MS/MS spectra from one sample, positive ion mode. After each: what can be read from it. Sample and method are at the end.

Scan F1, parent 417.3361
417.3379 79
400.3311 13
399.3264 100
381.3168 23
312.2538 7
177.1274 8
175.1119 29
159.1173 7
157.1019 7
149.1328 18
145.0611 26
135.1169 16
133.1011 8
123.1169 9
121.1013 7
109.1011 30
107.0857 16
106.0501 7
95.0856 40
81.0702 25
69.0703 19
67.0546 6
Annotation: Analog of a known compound (C=C(C)C1CCC2(C)C(CCC3C4(C)CCC(C)(C)C(O)C4CCC32C)C1(C)CCC(=O)O); mass difference -42.0470, -C3H6. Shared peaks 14, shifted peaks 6. Formula C27H44O3, [M+H]+. The scaffold is a hypothesis. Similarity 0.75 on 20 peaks. Retention time: 6.0 min.
Fragment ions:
m/z 67.0546 C5H7+
m/z 69.0703 C5H9+
m/z 81.0702 C6H9+
m/z 95.0856 C7H11+
m/z 107.0857 C8H11+
m/z 109.1011 C8H13+
m/z 121.1013 C9H13+
m/z 123.1169 C9H15+
m/z 133.1011 C10H13+
m/z 135.1169 C10H15+
m/z 149.1328 C11H17+
m/z 159.1173 C12H15+
m/z 177.1274 C12H17O+
m/z 381.3168 C27H41O+ (loss of 2 H2O)
m/z 399.3264 C27H43O2+ (loss of H2O)
m/z 417.3379 C27H45O3+ precursor

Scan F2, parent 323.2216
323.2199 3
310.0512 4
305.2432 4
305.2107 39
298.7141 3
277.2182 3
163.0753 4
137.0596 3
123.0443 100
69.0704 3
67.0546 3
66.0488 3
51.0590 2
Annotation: Likely formula C19H30O4 ([M+H]+, ion C19H31O4+). Confidence 0.95. Retention time: 5.7 min.
Fragment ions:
m/z 123.0443 C7H7O2+
m/z 163.0753 C10H11O2+
m/z 305.2107 C19H29O3+ (loss of H2O)
m/z 323.2199 C19H31O4+ precursor
Ranked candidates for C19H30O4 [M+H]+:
O=C(O)CCCCCCCCCCCCc1cc(O)cc(O)c1 (in silico) 17%
other 83%

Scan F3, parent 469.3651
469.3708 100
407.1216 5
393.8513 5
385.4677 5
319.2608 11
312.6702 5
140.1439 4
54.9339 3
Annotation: Unassigned. Retention time: 7.7 min.

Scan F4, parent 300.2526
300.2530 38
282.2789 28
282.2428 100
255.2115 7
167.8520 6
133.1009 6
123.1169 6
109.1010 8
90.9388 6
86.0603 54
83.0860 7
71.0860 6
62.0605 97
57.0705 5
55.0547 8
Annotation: Likely formula C17H33NO3 ([M+H]+, ion C17H34NO3+). Confidence 0.85. Retention time: 6.1 min.
Fragment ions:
m/z 55.0547 C4H7+
m/z 57.0705 C4H9+
m/z 62.0605 C2H8NO+
m/z 71.0860 C5H11+
m/z 83.0860 C6H11+
m/z 86.0603 C4H8NO+
m/z 109.1010 C8H13+
m/z 123.1169 C9H15+
m/z 133.1009 C10H13+
m/z 282.2428 C17H32NO2+ (loss of H2O)
m/z 300.2530 C17H34NO3+ precursor
Ranked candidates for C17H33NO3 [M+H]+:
CCCCCCCCCCCCC(=O)CC(=O)NCCO (in silico) 6%
2-[methyl(tetradecanoyl)amino]acetic acid, CCCCCCCCCCCCCC(=O)N(C)CC(=O)O 3%
CCCCC(=O)CCCCCCCCCC(=O)NCCO (in silico) 3%
other 88%

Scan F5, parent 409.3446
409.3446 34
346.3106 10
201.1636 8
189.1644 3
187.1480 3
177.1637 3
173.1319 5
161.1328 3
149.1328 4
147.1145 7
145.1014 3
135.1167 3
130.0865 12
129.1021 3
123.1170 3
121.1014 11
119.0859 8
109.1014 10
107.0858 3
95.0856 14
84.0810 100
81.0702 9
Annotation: The ion is C24H45N2O3+. Class: Carboxylic acids and derivatives. Confidence 1.00. Retention time: 5.9 min.
Fragment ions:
m/z 81.0702 C6H9+
m/z 84.0810 C5H10N+
m/z 95.0856 C7H11+
m/z 109.1014 C8H13+
m/z 119.0859 C9H11+
m/z 121.1014 C9H13+
m/z 130.0865 C6H12NO2+
m/z 173.1319 C13H17+
m/z 201.1636 C15H21+
m/z 346.3106 C23H40NO+ (loss of CH5NO2)
m/z 409.3446 C24H45N2O3+ precursor

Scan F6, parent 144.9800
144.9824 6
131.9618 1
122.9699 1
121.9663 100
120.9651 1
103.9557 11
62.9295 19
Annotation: No confident match or formula. Retention time: 7.4 min.

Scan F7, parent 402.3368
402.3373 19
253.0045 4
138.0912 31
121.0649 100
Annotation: Likely formula C26H43NO2 ([M+H]+, ion C26H44NO2+). Class: Phenols. Confidence 0.94. Retention time: 8.1 min.
Fragment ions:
m/z 121.0649 C8H9O+
m/z 138.0912 C8H12NO+
m/z 402.3373 C26H44NO2+ precursor

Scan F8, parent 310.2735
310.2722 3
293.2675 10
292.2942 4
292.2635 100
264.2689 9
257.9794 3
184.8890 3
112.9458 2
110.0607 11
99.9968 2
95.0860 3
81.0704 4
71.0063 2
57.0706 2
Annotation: The ion is C19H36NO2+. Confidence 1.00. Retention time: 7.0 min.
Fragment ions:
m/z 110.0607 C6H8NO+
m/z 264.2689 C18H34N+ (loss of CH2O2)
m/z 292.2635 C19H34NO+ (loss of H2O)
m/z 310.2722 C19H36NO2+ precursor

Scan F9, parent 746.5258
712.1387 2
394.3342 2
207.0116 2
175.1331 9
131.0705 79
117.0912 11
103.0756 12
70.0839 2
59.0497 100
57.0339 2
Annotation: Likely formula C36H72O14 ([M+NH4]+, ion C36H76NO14+). Class: Organooxygen compounds. Confidence 0.94. Retention time: 5.8 min.
Fragment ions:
m/z 59.0497 C3H7O+
m/z 103.0756 C5H11O2+
m/z 117.0912 C6H13O2+
m/z 131.0705 C6H11O3+
m/z 175.1331 C9H19O3+
Ranked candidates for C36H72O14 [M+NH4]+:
CC(O)COC(C)COC(C)COC(C)COC(C)COC(C)COC(C)COC(C)COC(C)COC(C)COC(C)COCCC(=O)O 16%
other 84%

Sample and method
Sample origin: Rattus norvegicus
Acquired on: Q Exactive
Preparation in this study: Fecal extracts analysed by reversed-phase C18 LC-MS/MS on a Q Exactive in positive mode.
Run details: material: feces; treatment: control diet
Data set: ONR Primary - Rat - fecal
